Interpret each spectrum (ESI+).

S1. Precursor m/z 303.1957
81.0701 27 C6H9+
95.0856 17 C7H11+
97.0649 12 C6H9O+
117.0700 37 C9H9+ (C10H18O3 lost)
143.0859 16 C11H11+ (C8H16O3 lost)
159.1169 29 C12H15+ (C7H12O3 lost)
180.1022 47
197.1331 11 C15H17+ (C4H10O3 lost)
199.1487 35 C15H19+ (C4H8O3 lost)
227.1431 30 C16H19O+ (C3H8O2 lost)
239.1795 54 C18H23+ (CH2O2 + H2O lost)
240.1827 11
245.1538 11 C16H21O2+ (C3H6O lost)
257.1901 100 C18H25O+ (CH2O2 lost)
258.1934 22
285.1850 57 C19H25O2+ (H2O lost)
286.1884 12
303.1956 39 C19H27O3+ precursor
Result: The ion is C19H27O3+. Confidence 1.00. Eluted at 214 s.

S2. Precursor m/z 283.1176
81.0700 17 C6H9+
93.0700 15 C7H9+ (C7H10O6 lost)
95.0856 16 C7H11+ (C7H8O6 lost)
99.0442 28 C5H7O2+ (C9H12O4 lost)
121.1014 17 C9H13+ (C5H6O6 lost)
125.0965 33 C8H13O+ (C6H6O5 lost)
137.0965 15 C9H13O+ (C5H6O5 lost)
151.1120 17 C10H15O+ (C4H4O5 lost)
165.0549 24 C9H9O3+ (C5H10O3 lost)
165.0912 33 C10H13O2+ (C4H6O4 lost)
183.1020 100 C10H15O3+ (C4H4O3 lost)
191.1071 34 C12H15O2+ (C2H4O4 lost)
205.0862 30 C12H13O3+ (C2H6O3 lost)
219.1017 34 C13H15O3+ (CH2O2 + H2O lost)
223.0966 20 C12H15O4+ (C2H4O2 lost)
237.1124 29 C13H17O4+ (CH2O2 lost)
247.0965 25 C14H15O4+ (2 H2O lost)
265.1074 29 C14H17O5+ (H2O lost)
Result: Likely formula C14H18O6 ([M+H]+, ion C14H19O6+). Confidence 0.93. Eluted at 216 s.
Possible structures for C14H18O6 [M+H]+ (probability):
CC1CCC2C(=O)C(=O)OC3OC4(C)CCC1C32OO4: 38%
CC1C(=O)OC2OC3(C)CCC4CC(=O)CC1C42OO3: 3%
other: 59%

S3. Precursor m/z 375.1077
93.0699 5 C7H9+
95.0855 5 C7H11+
97.0649 5 C6H9O+
99.0441 5 C5H7O2+
107.0856 6 C8H11+
109.0650 6 C7H9O+
109.1013 5 C8H13+
121.1014 5 C9H13+
123.0807 4 C8H11O+
153.0912 4 C9H13O2+
230.1654 4
252.1230 10
299.0550 5 C16H11O6+ (C3H8O2 lost)
327.0504 6 C17H11O7+ (C2H8O lost)
345.0606 53 C17H13O8+ (C2H6 lost)
346.0640 11
360.0844 17 C18H16O8+•
375.1075 100 C19H19O8+ precursor
Result: Likely formula C19H18O8 ([M+H]+, ion C19H19O8+). Class: Flavonoids. Confidence 0.99. Eluted at 220 s.
Possible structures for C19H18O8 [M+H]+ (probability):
Calycopterin, COc1c(OC)c(O)c2c(=O)c(OC)c(-c3ccc(O)cc3)oc2c1OC: 7%
skullcapflavone II, COc1cccc(O)c1-c1cc(=O)c2c(O)c(OC)c(OC)c(OC)c2o1: 5%
other: 88%

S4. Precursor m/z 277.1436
93.0700 11 C7H9+ (C9H12O4 lost)
139.0758 12 C8H11O2+ (C8H10O2 lost)
151.0756 12 C9H11O2+ (C7H10O2 lost)
157.0497 21 C7H9O4+ (C9H12 lost)
165.0912 30 C10H13O2+ (C6H8O2 lost)
189.0914 27 C12H13O2+ (C4H8O2 lost)
189.1277 12 C13H17O+ (C3H4O3 lost)
203.1072 19 C13H15O2+ (C3H6O2 lost)
213.1278 12 C15H17O+ (CH2O2 + H2O lost)
215.1068 23 C14H15O2+ (C2H6O2 lost)
217.1225 16 C14H17O2+ (C2H4O2 lost)
226.0992 8
231.1381 100 C15H19O2+ (CH2O2 lost)
232.1414 16
241.1224 32 C16H17O2+ (2 H2O lost)
259.1330 74 C16H19O3+ (H2O lost)
260.1365 15
277.1434 30 C16H21O4+ precursor
Result: The ion is C16H21O4+. Confidence 1.00. Eluted at 223 s.

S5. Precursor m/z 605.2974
148.0759 6 C9H10NO+
166.0864 22 C9H12NO2+
180.1021 45 C10H14NO2+
229.1334 6 C14H17N2O+
271.1442 8 C16H19N2O2+
273.1234 7 C15H17N2O3+
289.1545 18 C16H21N2O3+
299.1390 100 C17H19N2O3+
300.1429 16
301.1547 13 C17H21N2O3+
303.1700 22 C17H23N2O3+
305.1500 6 C16H21N2O4+
317.1494 6 C17H21N2O4+
452.2181 16 C25H30N3O5+ (C8H11NO2 lost)
462.2022 16 C26H28N3O5+ (C7H13NO2 lost)
480.2130 48 C26H30N3O6+ (C7H11NO lost)
481.2175 22
587.2859 11 C33H39N4O6+ (H2O lost)
Result: Likely formula C33H40N4O7 ([M+H]+, ion C33H41N4O7+). Confidence 0.94. Eluted at 227 s.

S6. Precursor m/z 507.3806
70.0654 18 C4H8N+
81.0700 6 C6H9+
107.0856 6 C8H11+
109.1013 6 C8H13+
115.0868 100 C5H11N2O+
116.0708 11 C5H10NO2+
116.0901 6
121.1014 6 C9H13+
123.0809 5 C8H11O+
125.0964 5 C8H13O+
133.0973 6 C5H13N2O2+
159.1168 5 C12H15+
165.0914 6 C10H13O2+
266.1722 7
339.2679 6
453.3471 6 C29H45N2O2+ (3 H2O lost)
489.3695 6 C29H49N2O4+ (H2O lost)
507.3805 19 C29H51N2O5+ precursor
Result: Likely formula C29H50N2O5 ([M+H]+, ion C29H51N2O5+). Class: Steroids and steroid derivatives. Confidence 0.90. Eluted at 229 s.
Possible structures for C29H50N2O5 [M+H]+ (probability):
Ornithine-DCA, CC(CCC(=O)NC(CCCN)C(=O)O)C1CCC2C3CCC4CC(O)CCC4(C)C3CC(O)C12C (in silico): 9%
CC(CCC(=O)NCCCC(N)C(=O)O)C1CCC2C3C(O)CC4CC(O)CCC4(C)C3CCC12C (in silico): 3%
CC(CCC(=O)NCCCC(N)C(=O)O)C1CCC2C3CC(O)C4CC(O)CCC4(C)C3CCC12C (in silico): 3%
other: 85%

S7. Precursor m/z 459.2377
67.0546 10 C5H7+
81.0337 11 C5H5O+
95.0492 100 C6H7O+
96.0527 8
107.0856 8 C8H11+
119.0857 8 C9H11+
121.1013 8 C9H13+
147.1171 7 C11H15+
185.0966 7 C13H13O+
305.1745 8 C18H25O4+ (C8H10O3 lost)
321.1851 9 C22H25O2+ (C4H10O5 lost)
337.1786 7
339.1957 14 C22H27O3+ (C4H8O4 lost)
363.1972 8 C24H27O3+ (C2H8O4 lost)
381.2063 22 C24H29O4+ (C2H6O3 lost)
399.2168 30 C24H31O5+ (C2H4O2 lost)
400.2203 8
459.2373 13 C26H35O7+ precursor
Result: The ion is C26H35O7+. Confidence 1.00. Eluted at 229 s.

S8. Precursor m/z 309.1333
81.0700 75 C6H9+
93.0700 29 C7H9+
95.0857 27 C7H11+
99.0441 27 C5H7O2+
107.0857 28 C8H11+
109.0650 73 C7H9O+
109.1014 27 C8H13+
123.0806 43 C8H11O+ (C8H10O5 lost)
189.0914 30 C12H13O2+ (C4H8O4 lost)
197.0815 63 C10H13O4+ (C6H8O2 lost)
199.0758 35 C13H11O2+ (C3H10O4 lost)
217.0857 40 C13H13O3+ (C3H8O3 lost)
231.1015 71 C14H15O3+ (C2H6O3 lost)
259.0963 75 C15H15O4+ (CH6O2 lost)
263.1279 38 C15H19O4+ (CH2O2 lost)
277.1069 28 C15H17O5+ (CH4O lost)
291.1230 100 C16H19O5+ (H2O lost)
291.1950 43
Result: Likely formula C16H20O6 ([M+H]+, ion C16H21O6+). Confidence 0.90. Eluted at 241 s.
Possible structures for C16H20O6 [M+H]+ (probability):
COC1=C(OC)C(=O)C(CC=C(C)CCC(=O)O)=C(C)C1=O: 7%
COC(=O)C(O)c1c2c(c(OC)c3c1OC(C)C3)OC(C)C2: 3%
COc1c(O)c(C)c(C=CC2(C)CCC(=O)O2)c(O)c1OC: 3%
other: 87%

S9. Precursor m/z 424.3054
81.0338 21 C5H5O+
81.0702 19 C6H9+
91.0544 24 C7H7+
107.0859 17 C8H11+
121.1017 23 C9H13+
157.1016 18 C12H13+
165.0916 23 C10H13O2+
223.1488 18 C17H19+
243.1387 21
245.1541 29
253.1596 18
271.1700 24
317.2269 18
335.2366 62 C24H31O+ (H11NO4 lost)
353.2476 100 C24H33O2+ (H9NO3 lost)
354.2512 28
371.2583 76 C24H35O3+ (2 H2O + NH3 lost)
389.2685 39 C24H37O4+ (H2O + NH3 lost)
Result: Likely formula C24H38O5 ([M+NH4]+, ion C24H42NO5+). Class: Steroids and steroid derivatives. Confidence 0.96. Eluted at 243 s.
Possible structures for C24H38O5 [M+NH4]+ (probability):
3-alpha-7-beta-12-keto, CC(CCC(=O)O)C1CCC2C3C(O)CC4CC(O)CCC4(C)C3CC(=O)C12C: 36%
7-Ketodeoxycholic acid, CC(CCC(=O)O)C1CCC2C3C(=O)CC4CC(O)CCC4(C)C3CC(O)C12C: 10%
CC(CCC(=O)O)C1CCC2C3C(=CC(O)C12C)C1(C)CCC(O)CC1CC3O: 6%
other: 48%

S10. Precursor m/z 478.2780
59.0497 31 C3H7O+
81.0337 92 C5H5O+
95.0492 34 C6H7O+
123.0443 39 C7H7O2+
133.0652 30 C9H9O+
171.1171 49 C13H15+
187.1483 32 C14H19+
197.1332 34 C15H17+
217.0863 29 C13H13O3+
225.1273 31 C16H17O+
257.1538 48 C17H21O2+
273.1851 50 C18H25O2+
285.1483 33 C18H21O3+ (C8H19NO4 lost)
303.1593 91 C18H23O4+ (C8H17NO3 lost)
355.2269 100 C23H31O3+ (C3H9NO4 lost)
356.2306 34
367.1900 33 C23H27O4+ (C3H13NO3 lost)
425.2323 34 C26H33O5+ (2 H2O + NH3 lost)
Result: Likely formula C26H36O7 ([M+NH4]+, ion C26H40NO7+). Confidence 0.92. Eluted at 243 s.

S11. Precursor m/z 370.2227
109.1014 19 C8H13+
133.1014 23 C10H13+
137.0601 20 C8H9O2+
139.0757 35 C8H11O2+
151.1119 73 C10H15O+
161.0961 20 C11H13O+
167.0704 50 C9H11O3+
177.0912 37 C11H13O2+ (C8H19NO4 lost)
179.1070 37 C11H15O2+ (C8H17NO4 lost)
195.1021 25 C11H15O3+ (C8H17NO3 lost)
237.1122 75 C13H17O4+ (C6H15NO2 lost)
271.1691 19 C18H23O2+ (CH9NO4 lost)
289.1798 19 C18H25O3+ (CH7NO3 lost)
299.1641 42 C19H23O3+ (H9NO3 lost)
317.1749 100 C19H25O4+ (2 H2O + NH3 lost)
318.1781 21
335.1853 78 C19H27O5+ (H2O + NH3 lost)
336.1885 20
Result: Likely formula C19H28O6 ([M+NH4]+, ion C19H32NO6+). Confidence 0.98. Eluted at 246 s.

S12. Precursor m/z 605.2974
148.0758 25 C9H10NO+
164.9206 8
165.0912 4
166.0864 100 C9H12NO2+
167.0896 10
229.1335 17 C14H17N2O+
271.1439 10 C16H19N2O2+
273.1237 3
273.1598 5 C16H21N2O2+
289.1546 90 C16H21N2O3+
290.1582 18
291.1705 18 C16H23N2O3+
Result: The ion is C33H41N4O7+. Confidence 0.92. Eluted at 248 s.

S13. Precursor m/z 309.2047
81.0700 15 C6H9+
93.0699 11 C7H9+
95.0857 20 C7H11+
99.0442 14 C5H7O2+
99.0804 11 C6H11O+
105.0701 15 C8H9+
107.0856 14 C8H11+
109.1013 20 C8H13+
119.0857 10 C9H11+ (C9H18O4 lost)
121.1014 11 C9H13+ (C9H16O4 lost)
123.0806 17 C8H11O+ (C10H18O3 lost)
133.1015 11 C10H13+ (C8H16O4 lost)
137.0965 12 C9H13O+ (C9H16O3 lost)
155.1069 11 C9H15O2+ (C9H14O2 lost)
193.1228 12 C12H17O2+ (C6H12O2 lost)
275.2011 16
291.1950 21 C18H27O3+ (H2O lost)
309.2036 100 C18H29O4+ precursor
Result: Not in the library, but it fragments like FA 18:4;O offset by +15.9949 = +O. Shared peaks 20, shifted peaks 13. Likely C18H28O4, observed as [M+H]+. The formula is firmer than the structure. Eluted at 256 s.

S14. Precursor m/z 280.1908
67.0546 5 C5H7+
81.0701 8 C6H9+ (C10H17NO3 lost)
95.0856 7 C7H11+ (C9H15NO3 lost)
109.1012 4
127.0757 10 C7H11O2+ (C9H15NO lost)
137.0002 6
137.0965 7 C9H13O+ (C7H13NO2 lost)
149.0963 100 C10H13O+ (C6H13NO2 lost)
150.0995 11
201.1281 3
245.1536 37 C16H21O2+ (H2O + NH3 lost)
246.1568 9
263.1635 4 C16H23O3+ (NH3 lost)
Result: Likely formula C16H22O3 ([M+NH4]+, ion C16H26NO3+). Confidence 0.99. Eluted at 264 s.
Possible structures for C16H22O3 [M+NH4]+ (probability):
CC(=CCc1c(O)cc(C)c(C)c1C)CCC(=O)O: 9%
Cc1cc(C)c2c(c1C)OC(C)(CCC(=O)O)CC2 (in silico): 7%
other: 84%

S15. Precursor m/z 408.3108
95.0856 12 C7H11+
109.1014 11 C8H13+
114.0916 19
131.1183 11
147.1170 16 C11H15+
161.1325 20 C12H17+
199.1486 10 C15H19+
201.1645 11 C15H21+
215.1796 16 C16H23+ (C8H19NO4 lost)
309.2579 41 C23H33+ (CH9NO4 lost)
327.2684 57 C23H35O+ (CH7NO3 lost)
328.2717 19
337.2528 28 C24H33O+ (H9NO3 lost)
355.2633 96 C24H35O2+ (2 H2O + NH3 lost)
356.2671 26
373.2740 100 C24H37O3+ (H2O + NH3 lost)
374.2772 27
391.2846 31 C24H39O4+ (NH3 lost)
Result: The ion is C24H42NO4+. Class: Steroids and steroid derivatives. Confidence 1.00. Eluted at 271 s.

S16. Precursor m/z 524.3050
81.0700 7 C6H9+
93.0699 3
95.0857 5 C7H11+
109.1012 3
123.1169 5 C9H15+
126.0222 55 C2H8NO3S+
149.0963 6 C10H13O+
165.0912 100 C10H13O2+
166.0947 7
184.0759 5 C12H10NO+
189.1279 4
191.1072 4
199.1124 4
203.1071 6 C13H15O2+
205.1224 16 C13H17O2+
217.1220 4 C14H17O2+
381.2789 3
399.2898 8 C26H39O3+ (C2H7NO3S lost)
Result: The ion is C28H46NO6S+. Confidence 0.99. Eluted at 294 s.

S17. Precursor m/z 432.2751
69.0702 10 C5H9+
81.0701 14 C6H9+
89.0597 7
95.0856 11 C7H11+
97.0649 12 C6H9O+
119.0857 63 C9H11+
121.1014 12 C9H13+
133.1013 6 C10H13+
135.0807 22 C9H11O+
135.1171 7 C10H15+
165.0912 100 C10H13O2+
169.0864 6 C9H13O3+
177.0910 6 C11H13O2+
203.1073 10 C13H15O2+
205.1229 21 C13H17O2+
227.1282 7 C12H19O4+
311.1647 5
312.2293 5
Result: Best ion formula, uncertain: C25H38NO5+. Confidence 0.71. Eluted at 297 s.

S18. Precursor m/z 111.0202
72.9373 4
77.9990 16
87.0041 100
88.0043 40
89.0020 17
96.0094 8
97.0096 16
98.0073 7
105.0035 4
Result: No annotation. Eluted at 304 s.

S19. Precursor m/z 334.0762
60.0448 100 C2H6NO+
91.0542 12 C7H7+
129.0702 30 C10H9+
149.0599 19
150.0633 15
158.9764 89 C7H5Cl2+ (C11H13NO lost)
159.9797 5
160.9734 27
275.0389 54 C16H13Cl2+ (C2H5NO lost)
276.0423 10
277.0360 24
Result: Likely formula C18H17Cl2NO ([M+H]+, ion C18H18Cl2NO+). Confidence 0.99. Eluted at 311 s.
Possible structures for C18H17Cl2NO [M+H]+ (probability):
CC(=O)NC1CCC(c2ccc(Cl)c(Cl)c2)c2ccccc21: 49%
CN(C=O)C1CCC(c2ccc(Cl)c(Cl)c2)c2ccccc21: 8%
other: 43%

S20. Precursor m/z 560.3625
89.0600 3
109.1015 4
165.0911 100 C10H13O2+
166.0943 10
245.0479 23 C10H13O5S+
445.3673 3
Result: Likely formula C29H50O7S ([M+NH4]+, ion C29H54NO7S+). Class: Prenol lipids. Confidence 0.96. Eluted at 321 s.

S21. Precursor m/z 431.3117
59.0496 9 C3H7O+
60.0449 16 C2H6NO+
81.0702 6 C6H9+
88.0395 6 C3H6NO2+
90.9767 33
106.0500 60 C3H8NO3+
116.0344 13 C4H6NO3+
145.0610 100 C5H9N2O3+
158.9641 23
163.0718 8 C5H11N2O4+
226.9518 18
280.2637 17 C18H34NO+ (C4H9NO5 lost)
298.2739 23 C18H36NO2+ (C4H7NO4 lost)
326.2687 27 C19H36NO3+ (C3H7NO3 lost)
327.2724 6
395.2897 9 C22H39N2O4+ (2 H2O lost)
413.3009 22 C22H41N2O5+ (H2O lost)
414.3047 9
Result: Likely formula C22H42N2O6 ([M+H]+, ion C22H43N2O6+). Class: Carboxylic acids and derivatives. Confidence 0.98. Eluted at 324 s.
Possible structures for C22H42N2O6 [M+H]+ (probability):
N-3-hydroxy-13-methyl-hexadecanoyl glycyl-serine, CC(C)CCCCCCCCCCCC(O)CC(=O)NCC(=O)NC(CO)C(=O)O: 30%
CCCCCCCCCCCCCCC(O)CC(=O)NCC(=O)NC(CO)C(=O)O (in silico): 3%
CCCC(C)CCCCCCCCCC(O)CC(=O)NCC(=O)NC(CO)C(=O)O: 3%
other: 64%

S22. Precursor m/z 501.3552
57.0704 13 C4H9+
58.0418 7
67.0397 6
71.0860 24 C5H11+
73.0289 14 C3H5O2+
87.0440 11 C4H7O2+
89.0599 42
90.9767 10
91.8878 8
95.0859 8 C7H11+
102.9517 8
133.0864 18
156.9165 7
207.2384 7
216.8775 7
236.0495 7
282.2133 7
501.3549 100 C29H50NaO5+ precursor
Result: Likely formula C29H50O5 ([M+Na]+, ion C29H50NaO5+). Class: Prenol lipids. This ion alone may not settle the call. Confidence 0.92. Eluted at 326 s.

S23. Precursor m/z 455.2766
57.0340 4
57.0704 6 C4H9+
69.0702 4
71.0858 7 C5H11+
81.0700 3
83.0856 7 C6H11+
89.0597 7 C4H9O2+
95.0856 4
97.1014 6 C7H13+
98.9843 40 H4O4P+
133.0863 3
155.0105 100 C3H8O5P+
156.0139 4
173.0211 13 C3H10O6P+
229.0471 15 C6H14O7P+
Result: The ion is C21H44O8P+. Class: Glycerophospholipids. Confidence 0.98. Eluted at 327 s.

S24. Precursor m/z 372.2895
62.0605 100 C2H8NO+
67.0546 20 C5H7+
79.0544 19 C6H7+
81.0701 15 C6H9+
91.0542 23 C7H7+
93.0699 27 C7H9+
95.0856 19 C7H11+
105.0700 17 C8H9+
107.0856 9 C8H11+
117.0700 10 C9H9+
119.0859 15 C9H11+
121.1013 13 C9H13+
131.0860 16 C10H11+
133.1016 14 C10H13+
145.1016 16 C11H13+
149.0963 63 C10H13O+
159.1169 9 C12H15+
171.1170 10 C13H15+
Result: Fragments are those of a N-acylethanolamine. Mass fits NAE 22:6, C24H37NO2, as [M+H]+. Eluted at 357 s.

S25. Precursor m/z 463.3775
57.0703 9 C4H9+
69.0701 4
71.0858 9 C5H11+
81.0700 6 C6H9+
85.1013 6 C6H13+
89.0598 15
95.0856 5 C7H11+
109.1012 3
133.0862 7
164.0833 4
165.0912 100 C10H13O2+
166.0945 13
205.1225 5 C13H17O2+
Result: The ion is C29H51O4+. Class: Prenol lipids. Confidence 0.95. Eluted at 361 s.

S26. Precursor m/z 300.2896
57.0704 8 C4H9+
62.0605 100 C2H8NO+
69.0702 4 C5H9+
71.0859 6 C5H11+
81.0701 4 C6H9+
83.0857 4 C6H11+
85.1014 4 C6H13+
89.0598 4
95.0855 6 C7H11+
282.2792 4 C18H36NO+ (H2O lost)
283.2633 11 C18H35O2+ (NH3 lost)
300.2897 14 C18H38NO2+ precursor
Result: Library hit: Palmitoylethanolamide; C18H37NO2; [M+H]+; CCCCCCCCCCCCCCCC(=O)NCCO. The spectrum does not place double bonds or branches. Belongs to Organic acids and derivatives / Carboximidic acids and derivatives. Eluted at 371 s.

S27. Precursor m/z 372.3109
67.0546 56
69.0702 23
81.0701 100 C6H9+
83.0857 19 C6H11+
90.9767 43
93.0700 27 C7H9+
95.0856 77 C7H11+
107.0856 23 C8H11+
109.1014 59 C8H13+
121.1014 36 C9H13+
123.1171 39 C9H15+
133.1015 24 C10H13+
135.1170 21 C10H15+
149.1327 30 C11H17+
161.1324 29 C12H17+
245.2266 56 C18H29+ (C3H13NO4 lost)
263.2370 57 C18H31O+ (C3H11NO3 lost)
337.2739 29 C21H37O3+ (H2O + NH3 lost)
Result: Tentative: MG 18:2 (C21H38O4, [M+NH4]+). (monoacylglycerol). Eluted at 380 s.

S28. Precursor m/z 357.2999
55.0548 28 C4H7+
57.0704 34 C4H9+
67.0546 35 C5H7+
69.0702 75 C5H9+
81.0700 62 C6H9+
83.0857 49 C6H11+
93.0699 23 C7H9+
95.0856 89 C7H11+
97.0649 28 C6H9O+
97.1012 43 C7H13+
107.0857 32 C8H11+
109.1014 59 C8H13+
121.1014 100 C9H13+
135.1171 83 C10H15+
149.1327 34 C11H17+
247.2423 71 C18H31+ (C3H10O4 lost)
265.2526 62 C18H33O+ (C3H8O3 lost)
339.2894 57 C21H39O3+ (H2O lost)
Result: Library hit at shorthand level: MG 18:1 | C21H40O4 | [M+H]+. Belongs to monoacylglycerol. Eluted at 404 s.

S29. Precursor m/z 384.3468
57.0703 19 C4H9+
69.0702 34 C5H9+
71.0858 21 C5H11+
81.0701 24 C6H9+
83.0856 25 C6H11+
95.0856 27 C7H11+
97.0648 14 C6H9O+
97.1012 27 C7H13+
107.0856 12 C8H11+
109.1012 12 C8H13+
114.0916 18 C6H12NO+
121.1012 19 C9H13+
135.1170 18 C10H15+
149.1326 14 C11H17+
303.3044 17 C22H39+ (CH7NO3 lost)
321.3148 16 C22H41O+ (CH5NO2 lost)
338.3416 100 C22H44NO+ (CH2O2 lost)
339.3456 24
Result: Likely formula C23H45NO3 ([M+H]+, ion C23H46NO3+). Confidence 0.97. Eluted at 422 s.
Possible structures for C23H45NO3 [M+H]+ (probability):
23-amino-23-oxotricosanoic acid, NC(=O)CCCCCCCCCCCCCCCCCCCCCC(=O)O: 24%
other: 76%

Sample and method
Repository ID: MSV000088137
